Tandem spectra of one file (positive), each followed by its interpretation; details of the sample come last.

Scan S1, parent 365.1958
strong (>30%): 365.1948 [C20H29O6+ (precursor)]
medium (5-30%): 107.0854 [C8H11+] 109.0652 [C7H9O+] 123.0806 [C8H11O+] 283.1690 [C19H23O2+ (loss of CH6O4)] 301.1800 [C19H25O3+ (loss of CH2O2 + H2O)] 319.1537 [C18H23O5+ (loss of C2H6O)] 329.1745 [C20H25O4+ (loss of 2 H2O)] 347.1480 347.1858 [C20H27O5+ (loss of H2O)]
ID: Likely formula C20H28O6 ([M+H]+, ion C20H29O6+). Estimated probability 0.93. tR 440 s.

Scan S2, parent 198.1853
strong (>30%): 91.0542 [C7H7+] 97.0650 [C6H9O+] 107.0855 [C8H11+ (loss of C4H13NO)] 135.1169 [C10H15+ (loss of C2H9NO)] 152.1434 [C10H18N+ (loss of C2H6O)] 153.1276 [C10H17O+ (loss of C2H7N)] 166.0681
medium (5-30%): 83.0857 [C6H11+] 93.0698 [C7H9+] 198.1849 [C12H24NO+ (precursor)]
ID: Likely formula C12H23NO ([M+H]+, ion C12H24NO+). Estimated probability 0.92. tR 445 s.

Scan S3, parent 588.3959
strong (>30%): 103.0390 [C4H7O3+] 103.0756 [C5H11O2+] 117.0547 [C5H9O3+]
medium (5-30%): 89.0598 [C4H9O2+] 101.0599 [C5H9O2+] 117.0912 [C6H13O2+] 131.0705 [C6H11O3+] 147.1017 [C7H15O3+] 161.0810 [C7H13O4+] 161.1175 [C8H17O3+]
ID: Likely formula C27H54O12 ([M+NH4]+, ion C27H58NO12+). Class: Carboxylic acids and derivatives. Estimated probability 0.97. tR 449 s.
Chance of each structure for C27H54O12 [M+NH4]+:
  CCOCCOCCOCCOCCOCCOCCOCCOCCOCCOCCC(=O)OC(C)(C)C, p=0.04
  CCCCCCOCCOCCOCCOCCOCCOCCOCCOCCOCCOCC(=O)OC, p=0.04
  CCC(C)COCCOCCOCCOCCOCCOCCOCCOCCOCCOCCC(=O)OC, p=0.03
  CCCCOCCOCCOCCOCCOCCOCCOCCOCCOCCOCCC(=O)OCC, p=0.03
  none of these, p=0.86

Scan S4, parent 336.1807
strong (>30%): 107.0856 [C8H11+] 121.0649 [C8H9O+] 123.0805 [C8H11O+] 135.0805 [C9H11O+] 166.0864 [C9H12NO2+]
medium (5-30%): 93.0700 [C7H9+] 109.1013 [C8H13+] 149.0599 [C9H9O2+] 153.0911 [C9H13O2+] 184.0969 [C9H14NO3+]
ID: Ion formula C18H26NO5+; adduct and structure open. Estimated probability 1.00. tR 450 s.

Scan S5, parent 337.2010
strong (>30%): 121.0648 [C8H9O+] 122.0681 123.0804 [C8H11O+] 235.1328 [C14H19O3+] 337.2006 [C19H29O5+ (precursor)]
medium (5-30%): 107.0855 [C8H11+] 166.0864 301.1801 [C19H25O3+ (loss of 2 H2O)] 319.1537 319.1907 [C19H27O4+ (loss of H2O)]
ID: Ion formula C19H29O5+; adduct and structure open. Estimated probability 1.00. tR 451 s.

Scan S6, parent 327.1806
strong (>30%): 97.0649 [C6H9O+] 263.1645 [C16H23O3+ (loss of CH2O2 + H2O)] 309.1701 [C17H25O5+ (loss of H2O)]
medium (5-30%): 167.1070 [C10H15O2+] 193.0860 [C11H13O3+] 207.1016 [C12H15O3+] 235.0963 253.1062 [C13H17O5+ (loss of C4H10O)] 291.1592 [C17H23O4+ (loss of 2 H2O)]
weak (<5%): 281.1759 [C16H25O4+ (loss of CH2O2)]
ID: Ion formula C17H27O6+; adduct and structure open. Estimated probability 0.99. tR 451 s.

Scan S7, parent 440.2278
strong (>30%): 95.0493 [C6H7O+] 97.0649 [C6H9O+] 109.1012 [C8H13+] 115.0755 [C6H11O2+] 123.0803 [C8H11O+] 345.1696 [C20H25O5+ (loss of C2H9NO3)] 359.1860 [C21H27O5+ (loss of CH7NO3)] 387.1811 [C22H27O6+ (loss of 2 H2O + NH3)] 405.1898 [C22H29O7+ (loss of H2O + NH3)] 423.2005 [C22H31O8+ (loss of NH3)]
ID: Likely formula C22H30O8 ([M+NH4]+, ion C22H34NO8+). Estimated probability 0.97. tR 454 s.
Chance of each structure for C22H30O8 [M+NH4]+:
  Picrasin F, COC1=CC(C)C2CC3OC(=O)CC4(O)C(C)(O)C5OCOC5C(C2(C)C1=O)C34C, p=0.19
  none of these, p=0.81

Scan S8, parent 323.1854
strong (>30%): 305.1752 [C18H25O4+ (loss of H2O)] 323.1838 [C18H27O5+ (precursor)]
medium (5-30%): 107.0855 [C8H11+] 109.0649 [C7H9O+] 159.1169 [C12H15+] 197.0120 245.1547 [C16H21O2+ (loss of C2H6O3)] 259.1692 [C17H23O2+ (loss of CH2O2 + H2O)] 265.1043 287.1646 [C18H23O3+ (loss of 2 H2O)]
ID: Ion formula C18H27O5+; adduct and structure open. Estimated probability 0.98. tR 455 s.

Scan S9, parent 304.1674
strong (>30%): 175.0156 [C6H8O4P+] 231.0783 [C10H16O4P+ (loss of C4H11N)]
medium (5-30%): 287.1407 [C14H24O4P+ (loss of NH3)]
weak (<5%): 118.0863
ID: Likely formula C14H23O4P ([M+NH4]+, ion C14H27NO4P+). Estimated probability 0.97. tR 455 s.
Chance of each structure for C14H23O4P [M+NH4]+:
  dibutyl phenyl phosphate, CCCCOP(=O)(OCCCC)Oc1ccccc1, p=0.10
  (2,4-ditert-butylphenyl) dihydrogen phosphate, CC(C)(C)c1ccc(OP(=O)(O)O)c(C(C)(C)C)c1, p=0.09
  (3,5-ditert-butylphenyl) dihydrogen phosphate, CC(C)(C)c1cc(OP(=O)(O)O)cc(C(C)(C)C)c1, p=0.05
  none of these, p=0.76

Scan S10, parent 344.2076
strong (>30%): 165.0912 [C10H13O2+] 207.1018 225.1124 [C12H17O4+] 309.1700 [C17H25O5+ (loss of H2O + NH3)]
medium (5-30%): 89.0598 [C4H9O2+] 97.0649 [C6H9O+] 179.1069 [C11H15O2+] 211.0968 [C11H15O4+] 249.1483 [C15H21O3+ (loss of C2H9NO3)] 291.1588 [C17H23O4+ (loss of 2 H2O + NH3)]
ID: Likely formula C17H26O6 ([M+NH4]+, ion C17H30NO6+). Estimated probability 0.96. tR 460 s.

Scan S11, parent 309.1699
strong (>30%): 309.1681 [C17H25O5+ (precursor)]
medium (5-30%): 97.0649 [C6H9O+] 109.0650 [C7H9O+] 119.0855 [C9H11+] 121.1012 [C9H13+] 123.0807 [C8H11O+] 133.1011 [C10H13+] 165.0912 [C10H13O2+] 231.1384 [C15H19O2+ (loss of C2H6O3)] 291.1591 [C17H23O4+ (loss of H2O)]
ID: Ion formula C17H25O5+; adduct and structure open. Estimated probability 1.00. Co-elutes with S10, which gives this ion as a fragment: possibly formed in the source. tR 460 s.

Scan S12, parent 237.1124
strong (>30%): 131.0856 [C10H11+] 159.0806 [C11H11O+ (loss of C2H6O3)] 177.0911 [C11H13O2+ (loss of C2H4O2)] 187.0754 [C12H11O2+ (loss of CH6O2)] 205.0861 [C12H13O3+ (loss of CH4O)] 237.1122 [C13H17O4+ (precursor)]
medium (5-30%): 125.0597 [C7H9O2+] 149.0962 [C10H13O+ (loss of C3H4O3)] 163.0755 [C10H11O2+ (loss of C3H6O2)] 191.1067 [C12H15O2+ (loss of CH2O2)]
ID: Ion formula C13H17O4+; adduct and structure open. Estimated probability 1.00. tR 462 s.

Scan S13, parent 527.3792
strong (>30%): 103.0754 [C5H11O2+] 117.0910 [C6H13O2+] 161.1174 [C8H17O3+]
medium (5-30%): 97.0648 99.0805 [C6H11O+] 101.0597 [C5H9O2+] 115.0754 [C6H11O2+] 131.0703 175.1330 [C9H19O3+] 219.1590 [C11H23O4+]
ID: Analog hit: PPG (8) | CC(O)COC(C)COC(C)COC(C)COC(C)COC(C)COC(C)COC(C)CO | [M+H]+ | delta +44.0262 | +C2H4O. Ion C26H55O10+, neutral C26H54O10. The formula is firmer than the structure. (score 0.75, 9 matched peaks). tR 467 s.

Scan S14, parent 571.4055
strong (>30%): 103.0754 [C5H11O2+] 117.0910 [C6H13O2+]
medium (5-30%): 89.0598 [C4H9O2+] 101.0598 [C5H9O2+] 115.0756 [C6H11O2+] 123.0416 147.1018 [C7H15O3+] 161.1172 [C8H17O3+] 175.1329 [C9H19O3+] 205.1439 [C10H21O4+]
ID: Likely formula C28H58O11 ([M+H]+, ion C28H59O11+). Estimated probability 0.91. tR 468 s.
Chance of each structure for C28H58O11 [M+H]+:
  COCC(O)COC(C)COC(C)COC(C)COC(C)COC(C)COC(C)COC(C)COC(C)CO, p=0.09
  CC(CO)OCC(C)OCC(C)OCC(C)OCC(C)OCC(C)OCC(C)OCC(C)OCCOCCO (in silico), p=0.04
  none of these, p=0.87

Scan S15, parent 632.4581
strong (>30%): 89.0598 [C4H9O2+] 103.0754 [C5H11O2+] 117.0911 [C6H13O2+] 147.1016 [C7H15O3+] 161.1174 [C8H17O3+]
medium (5-30%): 101.0598 [C5H9O2+] 115.0755 [C6H11O2+] 133.0860 [C6H13O3+] 175.1331 [C9H19O3+] 205.1436 [C10H21O4+]
ID: Likely formula C30H62O12 ([M+NH4]+, ion C30H66NO12+). Estimated probability 0.99. tR 468 s.

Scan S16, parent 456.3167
strong (>30%): 131.0704 [C6H11O3+] 145.0860 [C7H13O3+]
medium (5-30%): 87.0441 [C4H7O2+] 117.0911 [C6H13O2+] 175.1332 [C9H19O3+] 189.1123 [C9H17O4+]
weak (<5%): 103.0754 265.1410
ID: Likely formula C21H42O9 ([M+NH4]+, ion C21H46NO9+). Estimated probability 0.98. tR 468 s.

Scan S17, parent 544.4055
strong (>30%): 103.0754 [C5H11O2+] 117.0911 [C6H13O2+] 161.1174 [C8H17O3+]
medium (5-30%): 101.0598 [C5H9O2+] 115.0754 [C6H11O2+] 117.0547 [C5H9O3+] 131.0704 [C6H11O3+] 175.1330 [C9H19O3+] 219.1594 [C11H23O4+] 233.1751 [C12H25O4+]
ID: Likely formula C26H54O10 ([M+NH4]+, ion C26H58NO10+). Estimated probability 0.96. tR 469 s.

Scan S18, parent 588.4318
strong (>30%): 103.0754 [C5H11O2+] 117.0911 [C6H13O2+] 161.1173 [C8H17O3+]
medium (5-30%): 89.0598 [C4H9O2+] 101.0598 [C5H9O2+] 115.0754 [C6H11O2+] 131.0704 [C6H11O3+] 147.1016 [C7H15O3+] 175.1330 [C9H19O3+] 219.1593 [C11H23O4+]
ID: Likely formula C28H58O11 ([M+NH4]+, ion C28H62NO11+). Estimated probability 0.96. tR 469 s.

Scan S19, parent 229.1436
strong (>30%): 133.1012 [C10H13+ (loss of C2H8O4)] 151.1119 [C10H15O+ (loss of C2H6O3)] 215.1280 [C11H19O4+ (loss of CH2)]
medium (5-30%): 91.0543 [C7H7+] 107.0855 [C8H11+] 109.1012 [C8H13+] 161.0962 [C11H13O+ (loss of CH8O3)] 179.1067 [C11H15O2+ (loss of CH6O2)] 197.1172 [C11H17O3+ (loss of CH4O)] 211.1329 [C12H19O3+ (loss of H2O)]
ID: Likely formula C12H20O4 ([M+H]+, ion C12H21O4+). Estimated probability 0.99. tR 477 s.

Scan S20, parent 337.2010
strong (>30%): 235.1332 [C14H19O3+] 337.2007 [C19H29O5+ (precursor)]
medium (5-30%): 97.0285 [C5H5O2+] 123.0805 [C8H11O+] 151.0755 [C9H11O2+] 175.1118 [C12H15O+] 189.1272 [C13H17O+] 207.1378 [C13H19O2+] 305.1747 [C18H25O4+ (loss of CH4O)] 319.1911 [C19H27O4+ (loss of H2O)]
ID: Ion formula C19H29O5+; adduct and structure open. Estimated probability 1.00. tR 478 s.

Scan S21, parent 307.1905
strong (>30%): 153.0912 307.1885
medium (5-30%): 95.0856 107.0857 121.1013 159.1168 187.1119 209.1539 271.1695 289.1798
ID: No annotation. tR 478 s.

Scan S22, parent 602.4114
strong (>30%): 117.0547 [C5H9O3+]
medium (5-30%): 103.0392 [C4H7O3+] 103.0753 [C5H11O2+] 117.0910 [C6H13O2+] 131.0704 [C6H11O3+] 175.0967 [C8H15O4+]
weak (<5%): 89.0600 101.0599 161.0809 [C7H13O4+] 161.1173
ID: Likely formula C28H56O12 ([M+NH4]+, ion C28H60NO12+). Estimated probability 0.94. tR 482 s.

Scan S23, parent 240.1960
strong (>30%): 163.1485 [C12H19+ (loss of C2H7NO2)] 165.1275 [C11H17O+ (loss of C3H9NO)] 223.1695 [C14H23O2+ (loss of NH3)] 240.1962 [C14H26NO2+ (precursor)]
medium (5-30%): 95.0856 [C7H11+] 107.0855 [C8H11+] 121.1014 [C9H13+] 187.1484 [C14H19+ (loss of 2 H2O + NH3)] 205.1590 [C14H21O+ (loss of H2O + NH3)] 208.1334
ID: Ion formula C14H26NO2+; adduct and structure open. Estimated probability 0.99. tR 489 s.

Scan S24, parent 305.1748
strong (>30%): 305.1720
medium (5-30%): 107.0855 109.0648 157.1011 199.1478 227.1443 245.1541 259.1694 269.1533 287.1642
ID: Unassigned. tR 490 s.

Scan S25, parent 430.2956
strong (>30%): 96.0808 [C6H10N+] 112.0758 [C6H10NO+] 430.2952 [C26H40NO4+ (precursor)]
medium (5-30%): 81.0338 [C5H5O+] 93.0700 [C7H9+] 95.0492 [C6H7O+] 95.0856 [C7H11+] 107.0856 [C8H11+] 109.0648 [C7H9O+] 121.0648 [C8H9O+]
ID: Ion formula C26H40NO4+; adduct and structure open. Estimated probability 1.00. tR 491 s.

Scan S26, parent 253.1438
strong (>30%): 197.0807 [C10H13O4+ (loss of C4H8)] 207.1381 [C13H19O2+ (loss of CH2O2)] 253.1432 [C14H21O4+ (precursor)]
medium (5-30%): 111.0805 [C7H11O+] 133.1013 [C10H13+] 175.1119 [C12H15O+ (loss of C2H6O3)] 179.0700 [C10H11O3+ (loss of C4H10O)] 193.1222 [C12H17O2+ (loss of C2H4O2)] 221.1172 [C13H17O3+ (loss of CH4O)] 235.1327 [C14H19O3+ (loss of H2O)]
ID: Likely formula C14H20O4 ([M+H]+, ion C14H21O4+). Estimated probability 0.88. tR 491 s.

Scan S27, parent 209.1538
strong (>30%): 84.9599 87.0991 107.0856 [C8H11+] 116.0973 121.1012 [C9H13+ (loss of C4H8O2)] 133.1012 [C10H13+ (loss of C3H8O2)] 149.0963 [C10H13O+ (loss of C3H8O)] 173.1326 [C13H17+ (loss of 2 H2O)] 195.1323 209.1538 [C13H21O2+ (precursor)]
ID: Ion formula C13H21O2+; adduct and structure open. Estimated probability 1.00. tR 492 s.

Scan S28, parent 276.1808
strong (>30%): 167.1068 [C10H15O2+] 195.1017 [C11H15O3+ (loss of C2H11NO2)] 213.1123 [C11H17O4+ (loss of C2H9NO)] 227.1281 [C12H19O4+ (loss of CH7NO)]
medium (5-30%): 121.1013 [C9H13+] 131.0856 [C10H11+] 139.1118 [C9H15O+] 149.0962 [C10H13O+] 177.0911 [C11H13O2+ (loss of C2H13NO3)] 181.1223 [C11H17O2+ (loss of C2H9NO3)]
ID: Ion formula C13H26NO5+; adduct and structure open. Estimated probability 1.00. tR 494 s.

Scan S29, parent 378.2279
strong (>30%): 95.0492 [C6H7O+] 95.0856 [C7H11+] 107.0857 [C8H11+] 139.1119 [C9H15O+] 163.1120 [C11H15O+] 165.0912 [C10H13O2+]
medium (5-30%): 93.0701 [C7H9+] 121.1013 [C9H13+] 123.0805 [C8H11O+] 360.2192
ID: Ion formula C21H32NO5+; adduct and structure open. Estimated probability 0.97. tR 494 s.

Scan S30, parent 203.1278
strong (>30%): 83.0857 [C6H11+] 111.0805 [C7H11O+ (loss of C3H8O3)] 139.0754 [C8H11O2+ (loss of C2H8O2)] 157.0861 [C8H13O3+ (loss of C2H6O)] 189.1123 [C9H17O4+ (loss of CH2)]
medium (5-30%): 93.0700 [C7H9+] 129.0910 [C7H13O2+ (loss of C3H6O2)] 143.1068 [C8H15O2+ (loss of C2H4O2)]
weak (<5%): 121.0650 [C8H9O+ (loss of C2H10O3)] 125.0961 [C8H13O+ (loss of C2H6O3)]
ID: Likely formula C10H18O4 ([M+H]+, ion C10H19O4+). Estimated probability 0.99. tR 494 s.
Chance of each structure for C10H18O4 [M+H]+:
  8-ethoxy-8-oxooctanoic acid, CCOC(=O)CCCCCCC(=O)O, p=0.18
  Dimethyl suberate, COC(=O)CCCCCCC(=O)OC, p=0.13
  Sebacic acid, O=C(O)CCCCCCCCC(=O)O, p=0.09
  COC(=O)CCCCCCCC(=O)O, p=0.08
  none of these, p=0.52

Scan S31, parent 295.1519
strong (>30%): 295.1518 [C14H24NaO5+ (precursor)]
medium (5-30%): 90.9767 107.0857 [C8H11+] 121.1011 [C9H13+] 123.0418 [C5H8NaO2+] 123.0805 [C8H11O+] 179.0682 [C8H12NaO3+] 195.0997 [C9H16NaO3+] 237.1100 [C11H18NaO4+ (loss of C3H6O)] 277.1794
ID: Ion formula C14H24NaO5+; adduct and structure open. Another ion of the same compound would help confirm this. Estimated probability 0.92. tR 500 s.

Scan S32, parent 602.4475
strong (>30%): 103.0754 [C5H11O2+] 117.0911 [C6H13O2+] 175.1330 [C9H19O3+]
medium (5-30%): 99.0805 [C6H11O+] 101.0598 [C5H9O2+] 115.0754 [C6H11O2+] 131.0704 [C6H11O3+] 161.1173 [C8H17O3+] 219.1594 [C11H23O4+] 233.1749 [C12H25O4+]
ID: Likely formula C29H60O11 ([M+NH4]+, ion C29H64NO11+). Estimated probability 0.98. tR 502 s.

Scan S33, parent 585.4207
strong (>30%): 103.0754 [C5H11O2+] 117.0910 [C6H13O2+]
medium (5-30%): 101.0597 [C5H9O2+] 115.0752 [C6H11O2+] 123.0417 131.0703 161.1179 [C8H17O3+] 175.1332 [C9H19O3+] 219.1593 [C11H23O4+] 447.3486
ID: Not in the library, but it fragments like PPG (9) (CC(O)COC(C)COC(C)COC(C)COC(C)COC(C)COC(C)COC(C)COC(C)CO) offset by +44.0262 = +C2H4O. So [M+H]+ of C29H60O11. The scaffold is a hypothesis. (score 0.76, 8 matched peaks). tR 505 s.

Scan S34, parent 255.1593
strong (>30%): 195.1380 [C12H19O2+ (loss of C2H4O2)]
medium (5-30%): 109.1012 [C8H13+] 137.0961 [C9H13O+] 139.0754 [C8H11O2+] 149.1326 [C11H17+] 151.1482 [C11H19+] 167.1431 [C11H19O+ (loss of C3H4O3)] 255.1595 [C14H23O4+ (precursor)]
weak (<5%): 95.0856 [C7H11+] 125.0961 [C8H13O+]
ID: Ion formula C14H23O4+; adduct and structure open. Estimated probability 0.99. tR 507 s.

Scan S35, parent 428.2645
strong (>30%): 165.0911 [C10H13O2+] 197.1172 [C11H17O3+]
medium (5-30%): 83.0493 [C5H7O+] 95.0492 [C6H7O+] 95.0856 [C7H11+] 109.0648 [C7H9O+] 123.0804 [C8H11O+] 137.0961 [C9H13O+] 139.1117 [C9H15O+] 157.0863 [C8H13O3+]
ID: Ion formula C22H38NO7+; adduct and structure open. Estimated probability 1.00. tR 510 s.

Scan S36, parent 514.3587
strong (>30%): 131.0703 [C6H11O3+] 145.0860 [C7H13O3+]
medium (5-30%): 117.0910 [C6H13O2+] 189.1123 [C9H17O4+]
weak (<5%): 87.0442 [C4H7O2+] 175.1330 [C9H19O3+]
ID: Likely formula C24H48O10 ([M+NH4]+, ion C24H52NO10+). Class: Organooxygen compounds. Estimated probability 0.94. tR 515 s.
Chance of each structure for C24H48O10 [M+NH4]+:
  CC(O)COC(C)COC(C)COC(C)COC(C)COC(C)COC(C)COC(C)C(=O)O (in silico), p=0.13
  CC(O)COC(C)COC(C)COC(C)COC(C)COC(C)COC(C)COCCC(=O)O, p=0.10
  CC(O)COC(C)COC(C)COC(C)C(=O)OC(C)COC(C)COC(C)COC(C)CO, p=0.04
  none of these, p=0.73

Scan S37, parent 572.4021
strong (>30%): 131.0704 [C6H11O3+]
medium (5-30%): 101.0598 [C5H9O2+] 103.0755 [C5H11O2+] 117.0911 [C6H13O2+] 189.1124 [C9H17O4+]
weak (<5%): 85.0650 115.0756 117.0548 175.1333 [C9H19O3+]
ID: Likely formula C27H54O11 ([M+NH4]+, ion C27H58NO11+). Estimated probability 0.98. tR 518 s.
Chance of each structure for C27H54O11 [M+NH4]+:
  CC(O)COC(C)COC(C)COC(C)COC(C)COC(C)COC(C)COC(C)COC(C)C(=O)O (in silico), p=0.21
  CC(O)COC(C)COC(C)COC(C)C(=O)OC(C)COC(C)COC(C)COC(C)COC(C)CO, p=0.06
  CC(O)COC(C)COC(C)COC(C)COC(C)COC(C)COC(C)COC(C)COCCC(=O)O, p=0.04
  none of these, p=0.69

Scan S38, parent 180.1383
strong (>30%): 180.1383 [C11H18NO+ (precursor)]
medium (5-30%): 124.0757 [C7H10NO+ (loss of C4H8)] 137.0835 [C8H11NO+•]
weak (<5%): 97.9914 110.0600 [C6H8NO+ (loss of C5H10)] 111.0679 116.0018 136.0758 138.0910 [C8H12NO+ (loss of C3H6)]
ID: Ion formula C11H18NO+; adduct and structure open. Estimated probability 1.00. tR 522 s.

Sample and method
Source given for the study: environmental samples
Acquired on: Q Exactive
Preparation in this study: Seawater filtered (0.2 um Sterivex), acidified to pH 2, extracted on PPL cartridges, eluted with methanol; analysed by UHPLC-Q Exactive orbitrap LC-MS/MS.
Time: initial
Extract: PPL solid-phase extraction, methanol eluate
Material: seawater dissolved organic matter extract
Setting: dark incubation experiment
Project: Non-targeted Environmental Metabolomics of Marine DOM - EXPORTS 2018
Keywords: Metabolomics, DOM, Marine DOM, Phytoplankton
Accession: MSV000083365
